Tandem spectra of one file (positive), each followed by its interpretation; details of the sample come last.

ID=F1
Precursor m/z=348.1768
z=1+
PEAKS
70.0652 : 16 = C4H8N+
72.0808 : 18 = C4H10N+
84.0444 : 11 = C4H6NO+
84.0808 : 10 = C5H10N+
86.0964 : 100 = C5H12N+
130.0499 : 22 = C5H8NO3+
147.0763 : 21 = C5H11N2O3+
148.0604 : 25 = C5H10NO4+
173.1285 : 40 = C8H17N2O2+ (C6H9NO5 lost)
187.1440 : 14 = C9H19N2O2+ (C5H7NO5 lost)
201.1231 : 12 = C9H17N2O3+ (C5H9NO4 lost)
215.1391 : 10 = C10H19N2O3+ (C4H7NO4 lost)
217.0819 : 12 = C8H13N2O5+ (C6H13NO2 lost)
235.0924 : 44 = C8H15N2O6+ (C6H11NO lost)
-> C14H26N3O7+; most likely C14H25N3O7 as [M+H]+. No structure assigned. Class: Polypeptides. Estimated probability 0.96. tR 2.0 min.
Chance of each structure for C14H25N3O7 [M+H]+: Leu-Ser-Glu, CC(C)CC(N)C(=O)NC(CO)C(=O)NC(CCC(=O)O)C(=O)O 14%; something else 86%

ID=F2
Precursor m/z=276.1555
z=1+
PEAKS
60.0447 : 39 = C2H6NO+
70.0652 : 17 = C4H8N+
72.0808 : 63 = C4H10N+
83.0604 : 25 = C4H7N2+ (C7H15NO5 lost)
86.0965 : 18 = C5H12N+ (C6H10N2O5 lost)
113.0709 : 32 = C5H9N2O+ (C6H13NO4 lost)
118.0862 : 57 = C5H12NO2+ (C6H10N2O3 lost)
120.0808 : 31 = C8H10N+ (C3H12N2O5 lost)
129.1022 : 18 = C6H13N2O+ (C5H9NO4 lost)
131.0815 : 100 = C5H11N2O2+ (C6H11NO3 lost)
159.0765 : 60 = C6H11N2O3+ (C5H11NO2 lost)
159.1126 : 28 = C7H15N2O2+ (C4H7NO3 lost)
173.1286 : 23 = C8H17N2O2+ (C3H5NO3 lost)
205.1181 : 87 = C8H17N2O4+ (C3H5NO lost)
-> C11H22N3O5+; most likely C11H21N3O5 as [M+H]+. No structure assigned. Class: Carboxylic acids and derivatives. Estimated probability 0.97. tR 2.1 min.
Chance of each structure for C11H21N3O5 [M+H]+: Ser-Ala-Val, CC(NC(=O)C(N)CO)C(=O)NC(C(=O)O)C(C)C 41%; Ala-Ser-Val, CC(N)C(=O)NC(CO)C(=O)NC(C(=O)O)C(C)C 3%; something else 56%

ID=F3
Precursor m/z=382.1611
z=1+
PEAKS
60.0446 : 6 = C2H6NO+
86.0600 : 100 = C4H8NO+
136.0756 : 14 = C8H10NO+
165.0548 : 7 = C9H9O3+
173.0921 : 66 = C7H13N2O3+
182.0814 : 10 = C9H12NO3+
201.0869 : 31 = C8H13N2O4+ (C9H11NO3 lost)
295.1285 : 93 = C14H19N2O5+ (C3H5NO2 lost)
296.1317 : 7
-> C17H24N3O7+; most likely C17H23N3O7 as [M+H]+. No structure assigned. Class: Carboxylic acids and derivatives. Estimated probability 1.00. tR 2.1 min.
Chance of each structure for C17H23N3O7 [M+H]+: NC(CO)C(=O)N1CC(O)CC1C(=O)NC(Cc1ccc(O)cc1)C(=O)O (in silico) 21%; something else 79%

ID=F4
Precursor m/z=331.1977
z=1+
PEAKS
70.0652 : 6 = C4H8N+
72.0808 : 40 = C4H10N+
84.0808 : 4 = C5H10N+
86.0964 : 13 = C5H12N+
90.0549 : 5 = C3H8NO2+
129.1023 : 9 = C6H13N2O+
143.1179 : 100 = C7H15N2O+ (C7H12N2O4 lost)
157.1336 : 7 = C8H17N2O+ (C6H10N2O4 lost)
161.0921 : 46 = C6H13N2O3+ (C8H14N2O2 lost)
171.1127 : 46 = C8H15N2O2+ (C6H12N2O3 lost)
-> C14H27N4O5+; most likely C14H26N4O5 as [M+H]+. No structure assigned. Class: Polypeptides. Estimated probability 0.98. tR 2.1 min.
Chance of each structure for C14H26N4O5 [M+H]+: CC(N)C(=O)NC(C(=O)NC(C)C(=O)NC(C)C(=O)O)C(C)C (in silico) 20%; CC(NC(=O)C(C)NC(=O)C(C)NC(=O)C(N)C(C)C)C(=O)O (in silico) 3%; something else 77%

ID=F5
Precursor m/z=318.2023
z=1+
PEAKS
72.0808 : 100 = C4H10N+
86.0964 : 8 = C5H12N+
120.0655 : 5 = C4H10NO3+ (C10H18N2O2 lost)
143.1179 : 28 = C7H15N2O+ (C7H13NO4 lost)
148.0604 : 8 = C5H10NO4+ (C9H18N2O lost)
171.1491 : 76 = C9H19N2O+ (C5H9NO4 lost)
199.1439 : 10 = C10H19N2O2+ (C4H9NO3 lost)
201.1233 : 8 = C9H17N2O3+ (C5H11NO2 lost)
219.1338 : 6 = C9H19N2O4+ (C5H9NO lost)
-> C14H28N3O5+; most likely C14H27N3O5 as [M+H]+. No structure assigned. Estimated probability 0.96. tR 2.2 min.

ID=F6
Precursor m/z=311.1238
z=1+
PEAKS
84.0444 : 24 = C4H6NO+
112.0368 : 4
119.0492 : 5 = C8H7O+ (C6H12N2O5 lost)
120.0808 : 7
123.0439 : 10 = C7H7O2+ (C7H12N2O4 lost)
130.0499 : 17 = C5H8NO3+ from *C(=O)CCC(N)C(=O)O
136.0757 : 79 = C8H10NO+ tyrosine immonium
147.0440 : 9 = C9H7O2+ (C5H12N2O4 lost)
165.0547 : 100 = C9H9O3+ from *C(Cc1ccc(O)cc1)C(=O)O
182.0812 : 48 = C9H12NO3+ from *NC(Cc1ccc(O)cc1)C(=O)O
202.0863 : 12 = C12H12NO2+ (C2H7NO4 lost)
248.0915 : 9 = C13H14NO4+ (CH5NO2 lost)
294.0969 : 8 = C14H16NO6+ (NH3 lost)
-> Putatively Glutamyltyrosine (C14H18N2O6, [M+H]+): NC(CCC(=O)NC(Cc1ccc(O)cc1)C(=O)O)C(=O)O. Class: Organic acids and derivatives / Carboxylic acids and derivatives. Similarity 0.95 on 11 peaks. tR 2.2 min.

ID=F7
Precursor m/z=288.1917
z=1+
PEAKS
72.0808 : 100 = C4H10N+
171.1491 : 61 = C9H19N2O+ (C4H7NO3 lost)
189.1232 : 13 = C8H17N2O3+ (C5H9NO lost)
199.1441 : 9 = C10H19N2O2+ (C3H7NO2 lost)
-> C13H26N3O4+; most likely C13H25N3O4 as [M+H]+. No structure assigned. Class: Polypeptides. Estimated probability 0.98. tR 2.2 min.
Chance of each structure for C13H25N3O4 [M+H]+: Val-Val-Ala, CC(NC(=O)C(NC(=O)C(N)C(C)C)C(C)C)C(=O)O 27%; Val-Ala-Val, CC(NC(=O)C(N)C(C)C)C(=O)NC(C(=O)O)C(C)C 7%; something else 66%

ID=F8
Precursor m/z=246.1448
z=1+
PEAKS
69.0700 : 14 = C5H9+ (C5H11N3O4 lost)
86.0964 : 34 = C5H12N+ (C5H8N2O4 lost)
87.0553 : 57 = C3H7N2O+ (C7H13NO3 lost)
110.0236 : 14 = C5H4NO2+ (C5H16N2O2 lost)
132.1019 : 19 = C6H14NO2+ (C4H6N2O2 lost)
141.1022 : 54 = C7H13N2O+ (C3H7NO3 lost)
155.1181 : 10 = C8H15N2O+ (C2H5NO3 lost)
166.0863 : 100 = C9H12NO2+ (CH8N2O2 lost)
169.0973 : 8 = C8H13N2O2+ (C2H7NO2 lost)
183.1129 : 14 = C9H15N2O2+ (CH5NO2 lost)
187.1077 : 59 = C8H15N2O3+ (C2H5NO lost)
200.1392 : 16 = C9H18N3O2+ (CH2O2 lost)
212.0916 : 77
229.1181 : 10 = C10H17N2O4+ (NH3 lost)
-> C10H20N3O4+; most likely C10H19N3O4 as [M+H]+. No structure assigned. Class: Carboxylic acids and derivatives. Estimated probability 0.99. tR 2.2 min.
Chance of each structure for C10H19N3O4 [M+H]+: Asparaginyl-Isoleucine, CCC(C)C(NC(=O)C(N)CC(N)=O)C(=O)O 18%; Asn-Leu, CC(C)CC(NC(=O)C(N)CC(N)=O)C(=O)O 4%; something else 78%

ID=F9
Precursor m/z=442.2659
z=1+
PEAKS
70.0652 : 27 = C4H8N+
72.0808 : 9 = C4H10N+
147.0764 : 38 = C5H11N2O3+
171.1491 : 10 = C9H19N2O+
227.1025 : 10 = C10H15N2O4+
244.1291 : 100 = C10H18N3O4+ (C10H18N2O2 lost)
245.1324 : 5
-> C20H36N5O6+; most likely C20H35N5O6 as [M+H]+. No structure assigned. Estimated probability 0.99. tR 2.2 min.
Chance of each structure for C20H35N5O6 [M+H]+: CC(C)C(N)C(=O)NC(C(=O)N1CCCC1C(=O)NC(CCC(N)=O)C(=O)O)C(C)C (in silico) 17%; CCC(C)C(NC(=O)C(C)(C)N)C(=O)N1CCCC1C(=O)NC(CCC(N)=O)C(=O)O (in silico) 3%; something else 80%

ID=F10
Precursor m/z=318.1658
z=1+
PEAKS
70.0653 : 11 = C4H8N+
72.0809 : 14 = C4H10N+
75.0553 : 11 = C2H7N2O+
86.0965 : 57 = C5H12N+
102.0549 : 6 = C4H8NO2+
104.0528 : 5
130.0500 : 10 = C5H8NO3+ (C8H16N2O3 lost)
143.1179 : 100 = C7H15N2O+ (C6H9NO5 lost)
148.0604 : 27 = C5H10NO4+ (C8H14N2O2 lost)
171.1129 : 7 = C8H15N2O2+ (C5H9NO4 lost)
171.1493 : 7 = C9H19N2O+ (C4H5NO5 lost)
185.1648 : 5 = C10H21N2O+ (C3H3NO5 lost)
187.0717 : 5 = C7H11N2O4+ (C6H13NO2 lost)
187.1077 : 12 = C8H15N2O3+ (C5H9NO3 lost)
-> C13H24N3O6+; most likely C13H23N3O6 as [M+H]+. No structure assigned. Class: Polypeptides. Estimated probability 0.98. tR 2.3 min.
Chance of each structure for C13H23N3O6 [M+H]+: Gly-Ile-Glu, CCC(C)C(NC(=O)CN)C(=O)NC(CCC(=O)O)C(=O)O 44%; something else 56%

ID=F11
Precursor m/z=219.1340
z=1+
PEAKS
60.0447 : 100 = C2H6NO+ (C7H13NO3 lost)
86.0964 : 54 = C5H12N+ (C4H7NO4 lost)
87.0553 : 5 = C3H7N2O+ (C6H12O3 lost)
132.1019 : 92 = C6H14NO2+ (C3H5NO2 lost)
173.1285 : 44 = C8H17N2O2+ (CH2O2 lost)
201.1234 : 7 = C9H17N2O3+ (H2O lost)
219.1339 : 8 = C9H19N2O4+ (precursor)
-> [M+H]+, C9H18N2O4, O=C(NC(CC(C)C)C(=O)O)C(N)CO, Serylleucine [level 2] Regioisomers cannot be ruled out by MS2. Belongs to Carboxylic acids and derivatives. tR 2.3 min.

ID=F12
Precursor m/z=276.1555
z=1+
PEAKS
60.0447 : 18 = C2H6NO+
69.0449 : 25 = C3H5N2+
86.0964 : 100 = C5H12N+ (C6H10N2O5 lost)
99.0553 : 43 = C4H7N2O+ (C7H15NO4 lost)
117.0659 : 63 = C4H9N2O2+ (C7H13NO3 lost)
120.0808 : 5 = C8H10N+ (C3H12N2O5 lost)
127.0502 : 7 = C5H7N2O2+ (C6H15NO3 lost)
132.1019 : 73 = C6H14NO2+ (C5H8N2O3 lost)
145.0608 : 37 = C5H9N2O3+ (C6H13NO2 lost)
155.1180 : 6 = C8H15N2O+ (C3H7NO4 lost)
173.1284 : 10 = C8H17N2O2+ (C3H5NO3 lost)
201.1235 : 8 = C9H17N2O3+ (C2H5NO2 lost)
219.1338 : 22 = C9H19N2O4+ (C2H3NO lost)
258.1446 : 10 = C11H20N3O4+ (H2O lost)
-> C11H22N3O5+; most likely C11H21N3O5 as [M+H]+. No structure assigned. Class: Carboxylic acids and derivatives. Estimated probability 1.00. tR 2.3 min.
Chance of each structure for C11H21N3O5 [M+H]+: Gly-Ser-Leu, CC(C)CC(NC(=O)C(CO)NC(=O)CN)C(=O)O 41%; Gly-Ser-Ile, CCC(C)C(NC(=O)C(CO)NC(=O)CN)C(=O)O 6%; something else 53%

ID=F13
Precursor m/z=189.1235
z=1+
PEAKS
86.0964 : 100 = C5H12N+ (C3H5NO3 lost)
132.1019 : 81 = C6H14NO2+ (C2H3NO lost)
143.1179 : 55 = C7H15N2O+ (CH2O2 lost)
-> C8H17N2O3+; most likely C8H16N2O3 as [M+H]+. No structure assigned. Class: Carboxylic acids and derivatives. Estimated probability 0.98. tR 2.3 min.
Chance of each structure for C8H16N2O3 [M+H]+: Gly-Ile, CCC(C)C(NC(=O)CN)C(=O)O 16%; Gly-Leu, CC(C)CC(NC(=O)CN)C(=O)O 12%; something else 72%

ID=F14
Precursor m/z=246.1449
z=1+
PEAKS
69.0700 : 11 = C5H9+ (C5H11N3O4 lost)
86.0965 : 34 = C5H12N+ (C5H8N2O4 lost)
87.0553 : 54 = C3H7N2O+ (C7H13NO3 lost)
110.0236 : 11 = C5H4NO2+ (C5H16N2O2 lost)
132.1019 : 22 = C6H14NO2+ (C4H6N2O2 lost)
141.1022 : 53 = C7H13N2O+ (C3H7NO3 lost)
155.1180 : 8 = C8H15N2O+ (C2H5NO3 lost)
166.0863 : 100 = C9H12NO2+ (CH8N2O2 lost)
169.0973 : 7 = C8H13N2O2+ (C2H7NO2 lost)
183.1128 : 14 = C9H15N2O2+ (CH5NO2 lost)
187.1077 : 58 = C8H15N2O3+ (C2H5NO lost)
200.1394 : 15 = C9H18N3O2+ (CH2O2 lost)
212.0917 : 77
229.1182 : 11 = C10H17N2O4+ (NH3 lost)
-> The ion is C10H20N3O4+. Class: Carboxylic acids and derivatives. Estimated probability 1.00. tR 2.3 min.

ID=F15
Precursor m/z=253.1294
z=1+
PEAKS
70.0652 : 42 = C4H8N+ (C7H9N3O3 lost)
110.0713 : 35 = C5H8N3+ (C6H9NO3 lost)
156.0768 : 100 = C6H10N3O2+ (C5H7NO lost)
166.0611 : 6 = C7H8N3O2+ (C4H9NO lost)
235.1188 : 35 = C11H15N4O2+ (H2O lost)
253.1293 : 7 = C11H17N4O3+ (precursor)
-> The ion is C11H17N4O3+. Class: Carboxylic acids and derivatives. Estimated probability 1.00. tR 2.4 min.

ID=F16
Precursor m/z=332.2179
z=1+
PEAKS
72.0809 : 35 = C4H10N+
86.0964 : 100 = C5H12N+
120.0655 : 4 = C4H10NO3+
159.0918 : 4 = C10H11N2+ (C5H19NO5 lost)
185.1649 : 67 = C10H21N2O+ (C5H9NO4 lost)
201.1232 : 8 = C9H17N2O3+ (C6H13NO2 lost)
213.1596 : 8 = C11H21N2O2+ (C4H9NO3 lost)
219.1339 : 7 = C9H19N2O4+ (C6H11NO lost)
-> C15H30N3O5+; most likely C15H29N3O5 as [M+H]+. No structure assigned. Estimated probability 0.98. tR 2.4 min.

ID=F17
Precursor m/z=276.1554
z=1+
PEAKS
60.0447 : 19 = C2H6NO+
69.0449 : 24 = C3H5N2+
70.0652 : 8 = C4H8N+
86.0965 : 100 = C5H12N+ (C6H10N2O5 lost)
99.0553 : 39 = C4H7N2O+ (C7H15NO4 lost)
117.0659 : 54 = C4H9N2O2+ (C7H13NO3 lost)
120.0808 : 8 = C8H10N+ (C3H12N2O5 lost)
130.0652 : 8 = C9H8N+ (C2H14N2O5 lost)
132.1020 : 70 = C6H14NO2+ (C5H8N2O3 lost)
144.0809 : 8 = C10H10N+ (CH12N2O5 lost)
145.0609 : 32 = C5H9N2O3+ (C6H13NO2 lost)
173.1284 : 8 = C8H17N2O2+ (C3H5NO3 lost)
219.1338 : 19 = C9H19N2O4+ (C2H3NO lost)
258.1443 : 8 = C11H20N3O4+ (H2O lost)
-> C11H22N3O5+; most likely C11H21N3O5 as [M+H]+. No structure assigned. Class: Carboxylic acids and derivatives. Estimated probability 1.00. tR 2.4 min.
Chance of each structure for C11H21N3O5 [M+H]+: Gly-Ser-Leu, CC(C)CC(NC(=O)C(CO)NC(=O)CN)C(=O)O 41%; Gly-Ser-Ile, CCC(C)C(NC(=O)C(CO)NC(=O)CN)C(=O)O 6%; something else 53%

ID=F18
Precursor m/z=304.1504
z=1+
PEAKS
86.0965 : 93 = C5H12N+
88.0395 : 8 = C3H6NO2+
101.0710 : 22 = C4H9N2O+
127.0503 : 100 = C5H7N2O2+ (C7H15NO4 lost)
132.1019 : 64 = C6H14NO2+ (C6H8N2O4 lost)
145.0608 : 34 = C5H9N2O3+ (C7H13NO3 lost)
173.0559 : 18 = C6H9N2O4+ (C6H13NO2 lost)
183.1130 : 9 = C9H15N2O2+ (C3H7NO4 lost)
201.1233 : 8 = C9H17N2O3+ (C3H5NO3 lost)
212.0916 : 5 = C10H14NO4+ (C2H8N2O2 lost)
240.1340 : 5 = C11H18N3O3+ (CH2O2 + H2O lost)
247.1290 : 6 = C10H19N2O5+ (C2H3NO lost)
-> C12H22N3O6+; most likely C12H21N3O6 as [M+H]+. No structure assigned. Estimated probability 0.98. tR 2.5 min.
Chance of each structure for C12H21N3O6 [M+H]+: Gly-Asp-Leu, CC(C)CC(NC(=O)C(CC(=O)O)NC(=O)CN)C(=O)O 11%; Gly-Asp-Ile, CCC(C)C(NC(=O)C(CC(=O)O)NC(=O)CN)C(=O)O 11%; something else 78%

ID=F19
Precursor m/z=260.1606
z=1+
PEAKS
86.0964 : 75 = C5H12N+ (C6H10N2O4 lost)
101.0709 : 100 = C4H9N2O+ (C7H13NO3 lost)
129.0658 : 36 = C5H9N2O2+ (C6H13NO2 lost)
132.1019 : 54 = C6H14NO2+ (C5H8N2O2 lost)
203.1394 : 6 = C9H19N2O3+ (C2H3NO lost)
-> C11H22N3O4+; most likely C11H21N3O4 as [M+H]+. No structure assigned. Class: Carboxylic acids and derivatives. Estimated probability 1.00. tR 2.5 min.

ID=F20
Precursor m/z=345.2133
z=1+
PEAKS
70.0652 : 17 = C4H8N+
72.0809 : 28 = C4H10N+
86.0964 : 100 = C5H12N+
129.1022 : 4 = C6H13N2O+
143.1179 : 23 = C7H15N2O+
157.0973 : 13 = C7H13N2O2+ (C8H16N2O3 lost)
171.1127 : 26 = C8H15N2O2+ (C7H14N2O3 lost)
189.1233 : 21 = C8H17N2O3+ (C7H12N2O2 lost)
246.1445 : 6 = C10H20N3O4+ (C5H9NO lost)
-> C15H29N4O5+; most likely C15H28N4O5 as [M+H]+. No structure assigned. Class: Polypeptides. Estimated probability 0.96. tR 2.7 min.

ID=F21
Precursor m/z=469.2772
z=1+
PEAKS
86.0964 : 5 = C5H12N+
110.0713 : 100 = C5H8N3+
173.1284 : 15 = C8H17N2O2+
179.0928 : 6 = C8H11N4O+
180.0767 : 7 = C8H10N3O2+
195.0876 : 5 = C8H11N4O2+
197.1032 : 11 = C8H13N4O2+
201.1233 : 7 = C9H17N2O3+
207.0875 : 9 = C9H11N4O2+
225.0981 : 55 = C9H13N4O3+
290.1608 : 17
302.1608 : 10
338.1818 : 7 = C15H24N5O4+ (C6H13NO2 lost)
451.2662 : 6 = C21H35N6O5+ (H2O lost)
-> C21H37N6O6+; most likely C21H36N6O6 as [M+H]+. No structure assigned. Class: Polypeptides. Estimated probability 0.99. tR 2.8 min.
Chance of each structure for C21H36N6O6 [M+H]+: CC(C)CC(NC(=O)C(CC(C)C)NC(=O)C(CO)NC(=O)C(N)Cc1cnc[nH]1)C(=O)O (in silico) 8%; CCC(C)C(NC(=O)C(CC(C)C)NC(=O)C(CO)NC(=O)C(N)Cc1cnc[nH]1)C(=O)O (in silico) 5%; something else 87%

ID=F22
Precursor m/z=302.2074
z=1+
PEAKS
72.0808 : 47 = C4H10N+
86.0964 : 100 = C5H12N+
171.1491 : 34 = C9H19N2O+ (C5H9NO3 lost)
189.1233 : 13 = C8H17N2O3+ (C6H11NO lost)
199.1440 : 5 = C10H19N2O2+ (C4H9NO2 lost)
199.1804 : 31 = C11H23N2O+ (C3H5NO3 lost)
203.1387 : 5 = C9H19N2O3+ (C5H9NO lost)
-> C14H28N3O4+; most likely C14H27N3O4 as [M+H]+. No structure assigned. Estimated probability 0.94. tR 2.8 min.

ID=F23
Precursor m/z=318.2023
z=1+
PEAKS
60.0447 : 8 = C2H6NO+
72.0808 : 14 = C4H10N+
86.0964 : 100 = C5H12N+
118.0863 : 11 = C5H12NO2+
159.1128 : 61 = C7H15N2O2+ (C7H13NO3 lost)
173.1284 : 23 = C8H17N2O2+ (C6H11NO3 lost)
187.1079 : 9 = C8H15N2O3+ (C6H13NO2 lost)
201.1232 : 11 = C9H17N2O3+ (C5H11NO2 lost)
205.1183 : 41 = C8H17N2O4+ (C6H11NO lost)
-> C14H28N3O5+; most likely C14H27N3O5 as [M+H]+. No structure assigned. Class: Polypeptides. Estimated probability 0.99. tR 2.9 min.
Chance of each structure for C14H27N3O5 [M+H]+: Ile-Ser-Val, CCC(C)C(N)C(=O)NC(CO)C(=O)NC(C(=O)O)C(C)C 44%; something else 56%

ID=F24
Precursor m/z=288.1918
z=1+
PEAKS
72.0809 : 21 = C4H10N+
86.0964 : 23 = C5H12N+
129.1022 : 100 = C6H13N2O+ (C7H13NO3 lost)
132.1019 : 15 = C6H14NO2+ (C7H12N2O2 lost)
157.0973 : 10 = C7H13N2O2+ (C6H13NO2 lost)
-> C13H26N3O4+; most likely C13H25N3O4 as [M+H]+. No structure assigned. Class: Carboxylic acids and derivatives. Estimated probability 1.00. tR 2.9 min.
Chance of each structure for C13H25N3O4 [M+H]+: Gly-Val-Leu, CC(C)CC(NC(=O)C(NC(=O)CN)C(C)C)C(=O)O 32%; Gly-Val-Ile, CCC(C)C(NC(=O)C(NC(=O)CN)C(C)C)C(=O)O 7%; something else 61%

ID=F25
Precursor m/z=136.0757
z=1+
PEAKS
91.0543 : 100 = C7H7+ (CH3NO lost)
92.0577 : 4
118.0653 : 5 = C8H8N+ (H2O lost)
119.0492 : 69 = C8H7O+ (NH3 lost)
120.0525 : 4
136.0757 : 95 = C8H10NO+ (precursor)
-> The ion is C8H10NO+. Estimated probability 1.00. tR 2.9 min.

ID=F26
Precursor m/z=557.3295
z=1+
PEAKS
70.0652 : 82 = C4H8N+
72.0808 : 27 = C4H10N+
86.0964 : 9 = C5H12N+
157.1336 : 13 = C8H17N2O+
171.1128 : 22 = C8H15N2O2+
177.0870 : 24 = C6H13N2O4+
185.1285 : 48 = C9H17N2O2+
199.1076 : 49 = C9H15N2O3+
256.1291 : 9 = C11H18N3O4+
274.1395 : 100 = C11H20N3O5+
-> C25H45N6O8+; most likely C25H44N6O8 as [M+H]+. No structure assigned. Class: Polypeptides. Estimated probability 0.94. tR 2.9 min.

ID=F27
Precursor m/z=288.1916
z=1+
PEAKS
55.0547 : 5 = C4H7+
72.0808 : 100 = C4H10N+
86.0965 : 27 = C5H12N+
87.0997 : 5
129.1022 : 38 = C6H13N2O+ (C7H13NO3 lost)
132.1018 : 19 = C6H14NO2+ (C7H12N2O2 lost)
143.1180 : 15 = C7H15N2O+ (C6H11NO3 lost)
157.0970 : 15 = C7H13N2O2+ (C6H13NO2 lost)
189.1233 : 24 = C8H17N2O3+ (C5H9NO lost)
-> C13H26N3O4+; most likely C13H25N3O4 as [M+H]+. No structure assigned. Class: Polypeptides. Estimated probability 1.00. tR 3.0 min.
Chance of each structure for C13H25N3O4 [M+H]+: Val-Gly-Ile, CCC(C)C(NC(=O)CNC(=O)C(N)C(C)C)C(=O)O 36%; Val-Gly-Leu, CC(C)CC(NC(=O)CNC(=O)C(N)C(C)C)C(=O)O 9%; something else 55%

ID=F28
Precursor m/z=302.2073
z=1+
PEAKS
70.0653 : 19 = C4H8N+
72.0809 : 100 = C4H10N+
86.0964 : 13 = C5H12N+
132.1020 : 25 = C6H14NO2+ (C8H14N2O2 lost)
143.1179 : 69 = C7H15N2O+ (C7H13NO3 lost)
157.1338 : 8 = C8H17N2O+ (C6H11NO3 lost)
171.1128 : 26 = C8H15N2O2+ (C6H13NO2 lost)
203.1391 : 29 = C9H19N2O3+ (C5H9NO lost)
-> C14H28N3O4+; most likely C14H27N3O4 as [M+H]+. No structure assigned. Estimated probability 0.98. tR 3.0 min.
Chance of each structure for C14H27N3O4 [M+H]+: Ala-Val-Ile, CCC(C)C(NC(=O)C(NC(=O)C(C)N)C(C)C)C(=O)O 17%; Ala-Val-Leu, CC(C)CC(NC(=O)C(NC(=O)C(C)N)C(C)C)C(=O)O 12%; something else 71%

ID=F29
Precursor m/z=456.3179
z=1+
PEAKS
70.0652 : 34 = C4H8N+
84.0808 : 6 = C5H10N+
86.0964 : 6 = C5H12N+
129.1022 : 33 = C6H13N2O+
183.1490 : 4 = C10H19N2O+
229.1546 : 100 = C11H21N2O3+
-> The ion is C22H42N5O5+. Class: Carboxylic acids and derivatives. Estimated probability 0.99. tR 3.0 min.

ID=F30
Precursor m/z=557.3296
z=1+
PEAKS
70.0653 : 54 = C4H8N+
86.0965 : 76 = C5H12N+
87.0554 : 21 = C3H7N2O+
120.0807 : 5 = C8H10N+
183.1498 : 7 = C10H19N2O+
197.1283 : 17 = C10H17N2O2+
212.1028 : 6 = C9H14N3O3+
229.1547 : 100 = C11H21N2O3+
267.1334 : 9 = C13H19N2O4+
274.1404 : 7 = C11H20N3O5+
309.1439 : 19 = C15H21N2O5+
311.1707 : 6
325.1853 : 6 = C14H29O8+
326.1701 : 6 = C15H24N3O5+
-> C25H45N6O8+; most likely C25H44N6O8 as [M+H]+. No structure assigned. Class: Polypeptides. Estimated probability 0.96. tR 3.1 min.

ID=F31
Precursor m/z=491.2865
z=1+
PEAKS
70.0652 : 100 = C4H8N+
72.0808 : 7 = C4H10N+
86.0965 : 19 = C5H12N+
185.1649 : 12 = C10H21N2O+
279.1338 : 68 = C14H19N2O4+
280.1366 : 4
-> C25H39N4O6+; most likely C25H38N4O6 as [M+H]+. No structure assigned. Estimated probability 0.99. tR 3.1 min.
Chance of each structure for C25H38N4O6 [M+H]+: CCC(C)C(N)C(=O)NC(C(=O)N1CCCC1C(=O)NC(Cc1ccc(O)cc1)C(=O)O)C(C)C (in silico) 8%; CCC(C)C(NC(=O)C(N)C(C)C)C(=O)N1CCCC1C(=O)NC(Cc1ccc(O)cc1)C(=O)O (in silico) 3%; something else 89%

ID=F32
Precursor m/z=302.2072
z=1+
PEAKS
86.0964 : 100 = C5H12N+
132.1019 : 13 = C6H14NO2+ (C8H14N2O2 lost)
143.1179 : 26 = C7H15N2O+ (C7H13NO3 lost)
171.1128 : 11 = C8H15N2O2+ (C6H13NO2 lost)
189.1233 : 17 = C8H17N2O3+ (C6H11NO lost)
-> C14H28N3O4+; most likely C14H27N3O4 as [M+H]+. No structure assigned. Estimated probability 0.98. tR 3.2 min.
Chance of each structure for C14H27N3O4 [M+H]+: Gly-Ile-Ile, CCC(C)C(NC(=O)C(NC(=O)CN)C(C)CC)C(=O)O 17%; Gly-Leu-Ile, CCC(C)C(NC(=O)C(CC(C)C)NC(=O)CN)C(=O)O 5%; Gly-Ile-Leu, CCC(C)C(NC(=O)CN)C(=O)NC(CC(C)C)C(=O)O 4%; something else 74%

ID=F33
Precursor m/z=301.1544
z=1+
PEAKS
74.0237 : 15 = C2H4NO2+
86.0964 : 21 = C5H12N+
112.0757 : 4 = C6H10NO+ (C11H11NO2 lost)
130.0651 : 33 = C9H8N+ (C8H13NO3 lost)
130.0861 : 13 = C6H12NO2+ (C11H9NO lost)
144.0807 : 100 = C10H10N+ (C7H11NO3 lost)
170.0600 : 34 = C11H8NO+ (C6H13NO2 lost)
301.1545 : 8 = C17H21N2O3+ (precursor)
-> The ion is C17H21N2O3+. Estimated probability 0.99. tR 3.5 min.

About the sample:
Species named by the depositors: Mammalia
Instrument: Q Exactive
Material: in vitro digested food
Method: LC-MS/MS, Q Exactive, DDA
Extract: 50% methanol
Project: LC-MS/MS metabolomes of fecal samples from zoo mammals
